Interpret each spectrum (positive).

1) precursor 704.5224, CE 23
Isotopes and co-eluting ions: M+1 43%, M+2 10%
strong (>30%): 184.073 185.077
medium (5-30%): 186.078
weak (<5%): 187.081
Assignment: Lipid: PC 30:1 (C38H74NO8P, [M+H]+). It comes off at 6.5 min.
Annotated peaks: 184.073 C5H15NO4P+

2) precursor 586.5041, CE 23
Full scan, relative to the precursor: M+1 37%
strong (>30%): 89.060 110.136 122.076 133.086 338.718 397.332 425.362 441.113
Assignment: Tentative composition C34H68NO6+. It comes off at 6.5 min.
Annotated peaks: 397.332 C24H45O4+; 425.362 C26H49O4+

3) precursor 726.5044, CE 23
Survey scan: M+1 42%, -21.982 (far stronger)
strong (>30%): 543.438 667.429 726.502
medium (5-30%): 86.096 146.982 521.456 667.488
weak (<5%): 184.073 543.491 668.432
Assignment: Ion formula C38H74NNaO8P+; adduct and structure open. It comes off at 6.7 min.
Annotated peaks: 86.096 C5H12N+; 146.982 C2H5NaO4P+; 521.456 C33H61O4+; 543.438 C33H60NaO4+; 667.429 C35H65NaO8P+ (loss of C3H9N); 726.502 C38H74NNaO8P+ precursor

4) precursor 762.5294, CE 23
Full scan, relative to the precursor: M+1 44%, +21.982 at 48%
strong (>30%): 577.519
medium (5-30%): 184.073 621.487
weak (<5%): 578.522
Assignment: phosphatidylserine; PS 34:1; C40H76NO10P; [M+H]+. It comes off at 6.8 min.
Annotated peaks: 577.519 C37H69O4+; 621.487 C37H68NO4P+•

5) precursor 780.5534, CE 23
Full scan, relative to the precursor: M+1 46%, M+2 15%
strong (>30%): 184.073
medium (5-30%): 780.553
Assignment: C44H79NO8P+; most likely C44H78NO8P as [M+H]+. No structure assigned. It comes off at 6.7 min.
Annotated peaks: 184.073 C5H15NO4P+; 780.553 C44H79NO8P+ precursor

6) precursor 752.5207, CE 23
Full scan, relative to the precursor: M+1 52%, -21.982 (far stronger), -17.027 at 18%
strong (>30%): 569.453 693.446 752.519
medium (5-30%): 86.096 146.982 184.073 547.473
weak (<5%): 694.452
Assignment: Ion formula C40H76NNaO8P+; adduct and structure open. Class: Glycerophospholipids. It comes off at 6.6 min.
Annotated peaks: 86.096 C5H12N+; 146.982 C2H5NaO4P+; 547.473 C35H63O4+; 693.446 C37H67NaO8P+ (loss of C3H9N); 752.519 C40H76NNaO8P+ precursor

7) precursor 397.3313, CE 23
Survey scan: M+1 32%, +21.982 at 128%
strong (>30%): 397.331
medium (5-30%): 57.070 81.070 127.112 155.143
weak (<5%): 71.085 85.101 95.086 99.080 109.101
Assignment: Ion formula C24H45O4+; adduct and structure open. It comes off at 6.5 min.
Annotated peaks: 57.070 C4H9+; 71.085 C5H11+; 81.070 C6H9+; 85.101 C6H13+; 95.086 C7H11+; 99.080 C6H11O+; 109.101 C8H13+; 127.112 C8H15O+; 155.143 C10H19O+; 397.331 C24H45O4+ precursor

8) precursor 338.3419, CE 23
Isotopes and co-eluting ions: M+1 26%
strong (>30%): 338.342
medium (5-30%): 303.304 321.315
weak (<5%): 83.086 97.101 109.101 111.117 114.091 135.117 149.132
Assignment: C22H44NO+; most likely C22H43NO as [M+H]+. No structure assigned. Class: Fatty Acyls. It comes off at 6.3 min.
Annotated peaks: 83.086 C6H11+; 97.101 C7H13+; 109.101 C8H13+; 111.117 C8H15+; 114.091 C6H12NO+; 135.117 C10H15+; 149.132 C11H17+; 303.304 C22H39+ (loss of H2O + NH3); 321.315 C22H41O+ (loss of NH3); 338.342 C22H44NO+ precursor

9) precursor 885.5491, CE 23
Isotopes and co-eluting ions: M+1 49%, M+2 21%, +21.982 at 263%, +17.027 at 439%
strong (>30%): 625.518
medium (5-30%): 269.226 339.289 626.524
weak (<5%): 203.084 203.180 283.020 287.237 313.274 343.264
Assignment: C47H82O13P+; most likely C47H81O13P as [M+H]+. No structure assigned. It comes off at 6.4 min.
Annotated peaks: 203.084 C9H16O3P+; 269.226 C20H29+; 339.289 C21H39O3+; 625.518 C41H69O4+

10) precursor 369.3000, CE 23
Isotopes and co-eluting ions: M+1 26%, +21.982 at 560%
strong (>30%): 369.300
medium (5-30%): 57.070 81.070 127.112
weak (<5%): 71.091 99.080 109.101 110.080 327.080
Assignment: Ion formula C22H41O4+; adduct and structure open. Possibly formed in the source. It comes off at 6.6 min.
Annotated peaks: 57.070 C4H9+; 81.070 C6H9+; 99.080 C6H11O+; 109.101 C8H13+; 127.112 C8H15O+; 369.300 C22H41O4+ precursor

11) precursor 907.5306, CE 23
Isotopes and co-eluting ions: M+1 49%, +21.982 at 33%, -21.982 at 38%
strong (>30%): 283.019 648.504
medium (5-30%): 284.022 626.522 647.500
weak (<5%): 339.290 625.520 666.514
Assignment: [M+Na]+ of PI 38:5, C47H81O13P. It comes off at 6.4 min.
Annotated peaks: 283.019 C6H13NaO9P+; 625.520 C41H69O4+

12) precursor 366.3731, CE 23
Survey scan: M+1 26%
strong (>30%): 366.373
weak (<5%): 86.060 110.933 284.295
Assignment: Ion formula C24H48NO+; adduct and structure open. It comes off at 6.3 min.
Annotated peaks: 86.060 C4H8NO+; 284.295 C18H38NO+ (loss of C6H10); 366.373 C24H48NO+ precursor
Candidates for C24H47NO [M+H]+, with the chance of each: 0.10 N-cyclohexyloctadecanamide, CCCCCCCCCCCCCCCCCC(=O)NC1CCCCC1; 0.90 something else

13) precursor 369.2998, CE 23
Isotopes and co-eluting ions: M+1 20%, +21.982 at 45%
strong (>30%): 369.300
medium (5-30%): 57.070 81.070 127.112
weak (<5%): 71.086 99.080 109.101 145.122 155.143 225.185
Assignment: Ion formula C22H41O4+; adduct and structure open. Possibly formed in the source. It comes off at 6.8 min.
Annotated peaks: 57.070 C4H9+; 81.070 C6H9+; 99.080 C6H11O+; 109.101 C8H13+; 127.112 C8H15O+; 145.122 C8H17O2+; 155.143 C10H19O+; 225.185 C14H25O2+; 369.300 C22H41O4+ precursor

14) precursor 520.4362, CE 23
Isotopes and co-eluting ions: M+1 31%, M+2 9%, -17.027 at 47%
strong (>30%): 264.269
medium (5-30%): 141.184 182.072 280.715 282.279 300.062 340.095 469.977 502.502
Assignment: Ion formula C32H58NO4+; adduct and structure open. It comes off at 6.4 min.
Annotated peaks: 264.269 C18H34N+; 282.279 C18H36NO+

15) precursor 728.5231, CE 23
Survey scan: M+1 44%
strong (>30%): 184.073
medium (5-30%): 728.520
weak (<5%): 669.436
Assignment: [M+H]+ of PC 32:3, C40H74NO8P. It comes off at 6.7 min.
Annotated peaks: 184.073 C5H15NO4P+; 728.520 C40H75NO8P+ precursor

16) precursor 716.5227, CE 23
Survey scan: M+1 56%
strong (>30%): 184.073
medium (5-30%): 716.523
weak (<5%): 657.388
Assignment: C39H75NO8P+; most likely C39H74NO8P as [M+H]+. No structure assigned. Class: Glycerophospholipids. It comes off at 6.5 min.
Annotated peaks: 184.073 C5H15NO4P+; 716.523 C39H75NO8P+ precursor

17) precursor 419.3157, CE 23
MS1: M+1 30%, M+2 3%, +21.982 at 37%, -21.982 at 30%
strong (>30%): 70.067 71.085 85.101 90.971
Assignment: Ion formula C26H43O4+; adduct and structure open. It comes off at 6.3 min.
Annotated peaks: 71.085 C5H11+; 85.101 C6H13+
Candidates for C26H42O4 [M+H]+, with the chance of each: 0.30 Bis(3,5,5-trimethylhexyl) phthalate, CC(CCOC(=O)c1ccccc1C(=O)OCCC(C)CC(C)(C)C)CC(C)(C)C; 0.11 Diisononyl phthalate, CC(C)CCCCCCOC(=O)c1ccccc1C(=O)OCCCCCCC(C)C; 0.05 bis(3,3,5-trimethylhexyl) benzene-1,2-dicarboxylate, CC(C)CC(C)(C)CCOC(=O)c1ccccc1C(=O)OCCC(C)(C)CC(C)C; 0.04 CCCCC(C)CCCOC(=O)c1ccccc1C(=O)OCC(C)CCC(C)CC; 0.04 CCC(C)CCCCCOC(=O)c1ccccc1C(=O)OCC(C)CCC(C)CC; 0.46 something else

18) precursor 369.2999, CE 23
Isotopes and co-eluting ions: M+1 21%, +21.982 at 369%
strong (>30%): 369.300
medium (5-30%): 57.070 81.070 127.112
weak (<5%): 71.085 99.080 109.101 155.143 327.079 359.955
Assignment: Ion formula C22H41O4+; adduct and structure open. It comes off at 6.4 min.
Annotated peaks: 57.070 C4H9+; 71.085 C5H11+; 81.070 C6H9+; 99.080 C6H11O+; 109.101 C8H13+; 127.112 C8H15O+; 369.300 C22H41O4+ precursor

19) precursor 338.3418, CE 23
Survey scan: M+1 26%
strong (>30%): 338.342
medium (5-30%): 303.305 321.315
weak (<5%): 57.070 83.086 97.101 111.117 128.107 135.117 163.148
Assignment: C22H44NO+; most likely C22H43NO as [M+H]+. No structure assigned. It comes off at 6.5 min.
Annotated peaks: 57.070 C4H9+; 83.086 C6H11+; 97.101 C7H13+; 111.117 C8H15+; 128.107 C7H14NO+; 135.117 C10H15+; 163.148 C12H19+; 303.305 C22H39+ (loss of H2O + NH3); 321.315 C22H41O+ (loss of NH3); 338.342 C22H44NO+ precursor

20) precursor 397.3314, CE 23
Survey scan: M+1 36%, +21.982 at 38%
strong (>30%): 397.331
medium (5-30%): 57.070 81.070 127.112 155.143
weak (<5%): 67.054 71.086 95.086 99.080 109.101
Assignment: Ion formula C24H45O4+; adduct and structure open. Possibly formed in the source. It comes off at 6.8 min.
Annotated peaks: 57.070 C4H9+; 67.054 C5H7+; 71.086 C5H11+; 81.070 C6H9+; 95.086 C7H11+; 99.080 C6H11O+; 109.101 C8H13+; 127.112 C8H15O+; 155.143 C10H19O+; 397.331 C24H45O4+ precursor

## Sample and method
Organism or sample type: Homo sapiens
MS platform: Thermo Orbitrap Exploris 240
Sample: strain: HFF-hTERT fibroblasts; time: 48 hours post infection; treatment: HCMV infection (TB40/E-GFP); material: cultured fibroblast cells; chromatography: Reversed phase; Phenomenex Kinetex C18 (100 x 2.1mm,2.6um)
Dataset: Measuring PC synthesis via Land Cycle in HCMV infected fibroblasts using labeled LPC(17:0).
